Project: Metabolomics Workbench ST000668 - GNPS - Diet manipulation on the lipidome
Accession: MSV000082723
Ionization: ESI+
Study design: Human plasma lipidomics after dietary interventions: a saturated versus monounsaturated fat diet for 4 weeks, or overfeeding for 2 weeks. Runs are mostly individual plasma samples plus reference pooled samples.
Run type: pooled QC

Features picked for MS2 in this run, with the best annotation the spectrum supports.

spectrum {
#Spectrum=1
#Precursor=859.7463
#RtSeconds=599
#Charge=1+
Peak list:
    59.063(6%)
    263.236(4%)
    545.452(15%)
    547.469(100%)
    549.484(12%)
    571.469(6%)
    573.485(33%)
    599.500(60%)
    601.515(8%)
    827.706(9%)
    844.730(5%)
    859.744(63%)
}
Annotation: Ion formula C53H99N2O6+; adduct and structure open. This ion alone may not settle the call. Estimated probability 0.92.

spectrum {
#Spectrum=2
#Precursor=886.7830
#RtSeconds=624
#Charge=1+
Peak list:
    550.490(1%)
    551.493(3%)
    552.498(3%) [C34H66NO4+]
    553.509(2%)
    575.501(2%) [C37H67O4+]
    576.504(2%)
    577.509(5%) [C36H67NO4+•]
    578.513(5%) [C36H68NO4+]
    587.502(13%) [C38H67O4+]
    589.518(26%) [C38H69O4+]
    591.533(4%) [C38H71O4+]
    599.502(13%) [C39H67O4+]
    601.517(9%) [C39H69O4+]
    613.517(2%) [C40H69O4+]
    851.777(13%) [C56H101NO4+•]
    868.843(4%)
    869.754(8%) [C56H101O6+ (loss of NH3)]
    886.782(100%) [C56H104NO6+ precursor]
}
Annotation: Ion formula C56H104NO6+; adduct and structure open. Likely class: Glycerolipids. Estimated probability 1.00.

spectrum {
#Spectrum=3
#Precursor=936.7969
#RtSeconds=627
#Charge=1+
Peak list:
    80.050(4%)
    264.269(3%)
    575.498(3%)
    577.514(16%)
    591.529(7%)
    601.512(3%)
    603.530(54%)
    623.497(9%)
    625.515(20%) [C41H69O4+]
    627.527(12%)
    651.533(12%) [C43H71O4+]
    907.766(17%) [C58H101NO6+•]
    918.857(16%)
    924.793(100%)
    932.773(6%)
    932.853(50%)
    936.794(37%) [C60H106NO6+ precursor]
}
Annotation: Lipid: TG 57:7 (C60H102O6, [M+NH4]+).

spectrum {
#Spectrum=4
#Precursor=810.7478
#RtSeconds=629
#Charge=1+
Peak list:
    184.073(5%)
    509.453(6%) [C32H61O4+]
    523.470(13%) [C33H63O4+]
    537.486(72%) [C34H65O4+]
    551.501(31%) [C35H67O4+]
    565.517(13%) [C36H69O4+]
    601.517(96%)
    810.752(100%) [C50H100NO6+ precursor]
}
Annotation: Level 3: TG 47:0 | C50H96O6 | [M+NH4]+. Sum composition; the individual chains are not resolved.

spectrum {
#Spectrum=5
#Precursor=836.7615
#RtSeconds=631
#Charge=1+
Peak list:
    369.352(11%) [C27H45+]
    535.471(1%)
    537.487(30%) [C34H65O4+]
    549.486(6%) [C35H65O4+]
    551.502(6%) [C35H67O4+]
    563.502(39%) [C36H67O4+]
    565.517(3%) [C36H69O4+]
    577.518(21%) [C37H69O4+]
    591.532(4%) [C38H71O4+]
    714.615(4%)
    836.767(100%) [C52H102NO6+ precursor]
}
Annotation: C52H102NO6+; most likely C52H98O6 as [M+NH4]+. No structure assigned. Estimated probability 0.98.

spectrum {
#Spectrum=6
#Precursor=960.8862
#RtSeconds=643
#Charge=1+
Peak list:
    102.129(15%)
    601.514(32%)
    603.530(100%) [C39H71O4+]
    605.544(29%)
    629.546(6%)
    885.784(3%)
    902.808(13%)
    960.887(66%) [C61H118NO6+ precursor]
}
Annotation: Tentative composition C61H118NO6+.

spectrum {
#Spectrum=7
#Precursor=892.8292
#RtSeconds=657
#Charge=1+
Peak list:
    577.514(4%)
    579.531(79%) [C37H71O4+]
    591.531(25%) [C38H71O4+]
    593.547(23%) [C38H73O4+]
    605.547(21%) [C39H73O4+]
    619.561(7%) [C40H75O4+]
    866.814(3%)
    892.827(100%) [C56H110NO6+ precursor]
}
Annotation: triacylglycerol; TG 53:1; C56H106O6; [M+NH4]+. Only the total of carbons and double bonds is known.

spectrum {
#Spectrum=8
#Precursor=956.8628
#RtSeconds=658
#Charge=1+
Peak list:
    599.499(11%) [C39H67O4+]
    601.515(6%) [C39H69O4+]
    603.530(7%)
    605.545(2%)
    629.545(4%)
    631.562(13%) [C41H75O4+]
    633.575(5%)
    655.561(2%)
    657.576(8%)
    659.592(20%)
    661.608(2%) [C43H81O4+]
    892.827(2%) [C56H110NO6+ (loss of C5H4)]
    913.814(2%)
    930.841(43%)
    939.829(7%)
    956.857(100%) [C61H114NO6+ precursor]
}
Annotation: [M+NH4]+ of TG 58:4, C61H110O6 (rule-based lipid annotation). Sum composition; the individual chains are not resolved.

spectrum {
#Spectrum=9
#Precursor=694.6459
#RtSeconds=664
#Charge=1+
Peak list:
    147.116(4%) [C11H15+]
    161.132(5%) [C12H17+]
    369.351(100%) [C27H45+]
    397.381(16%) [C29H49+]
    579.531(15%)
    694.648(14%) [C47H84NO2+ precursor]
}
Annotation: Fragments are those of a cholesteryl ester. Mass fits CE 20:2, C47H80O2, as [M+NH4]+.

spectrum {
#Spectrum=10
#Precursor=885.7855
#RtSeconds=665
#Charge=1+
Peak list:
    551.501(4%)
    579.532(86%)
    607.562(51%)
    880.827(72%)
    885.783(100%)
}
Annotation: Tentative composition C55H106NaO6+.

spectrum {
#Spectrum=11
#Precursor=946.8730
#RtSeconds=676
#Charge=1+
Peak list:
    575.500(10%) [C37H67O4+]
    577.516(6%) [C37H69O4+]
    589.517(2%) [C38H69O4+]
    591.531(2%) [C38H71O4+]
    603.530(6%) [C39H71O4+]
    605.548(3%) [C39H73O4+]
    619.563(6%) [C40H75O4+]
    621.576(7%)
    633.573(2%)
    645.579(3%) [C42H77O4+]
    647.593(17%) [C42H79O4+]
    649.608(12%)
    673.609(12%) [C44H81O4+]
    675.622(2%)
    758.567(8%)
    786.596(25%)
    920.858(39%) [C58H114NO6+ (loss of C2H2)]
    946.875(100%) [C60H116NO6+ precursor]
}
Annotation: Ion formula C60H116NO6+; adduct and structure open. Likely class: Glycerolipids. Estimated probability 0.92.

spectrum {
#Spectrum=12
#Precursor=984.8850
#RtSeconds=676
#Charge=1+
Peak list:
    575.499(10%) [C37H67O4+]
    577.516(4%) [C37H69O4+]
    599.499(10%) [C39H67O4+]
    601.516(3%)
    603.531(7%) [C39H71O4+]
    645.578(4%)
    647.592(15%)
    649.611(13%) [C42H81O4+]
    673.608(13%) [C44H81O4+]
    685.609(6%) [C45H81O4+]
    687.623(17%) [C45H83O4+]
    689.637(3%)
    758.573(3%)
    786.597(10%)
    920.855(18%) [C62H112O4+•]
    946.873(100%) [C60H116NO6+ (loss of C3H2)]
    967.865(6%) [C63H115O6+ (loss of NH3)]
    984.890(95%) [C63H118NO6+ precursor]
}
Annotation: Ion formula C63H118NO6+; adduct and structure open. Estimated probability 0.99.

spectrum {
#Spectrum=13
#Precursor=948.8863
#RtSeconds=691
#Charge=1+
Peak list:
    149.023(49%) [C8H5O3+]
    167.033(6%) [C8H7O4+]
    191.070(3%) [C11H11O3+]
    209.080(3%) [C11H13O4+]
    279.160(6%) [C16H23O4+]
    391.282(20%) [C24H39O4+]
    549.484(2%)
    563.503(2%) [C36H67O4+]
    577.515(12%) [C37H69O4+]
    591.538(3%) [C38H71O4+]
    605.546(2%) [C39H73O4+]
    647.594(4%) [C42H79O4+]
    649.609(19%) [C42H81O4+]
    651.602(2%)
    661.608(2%)
    675.623(15%)
    948.887(100%) [C60H118NO6+ precursor]
}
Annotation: Level 3: TG 57:1 | C60H114O6 | [M+NH4]+.

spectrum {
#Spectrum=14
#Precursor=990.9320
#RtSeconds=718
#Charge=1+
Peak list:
    577.516(8%) [C37H69O4+]
    605.547(13%) [C39H73O4+]
    633.578(3%) [C41H77O4+]
    661.609(2%) [C43H81O4+]
    689.641(14%) [C45H85O4+]
    691.656(20%) [C45H87O4+]
    717.671(9%) [C47H89O4+]
    990.938(100%) [C63H124NO6+ precursor]
}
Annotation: Tentative composition C63H124NO6+.
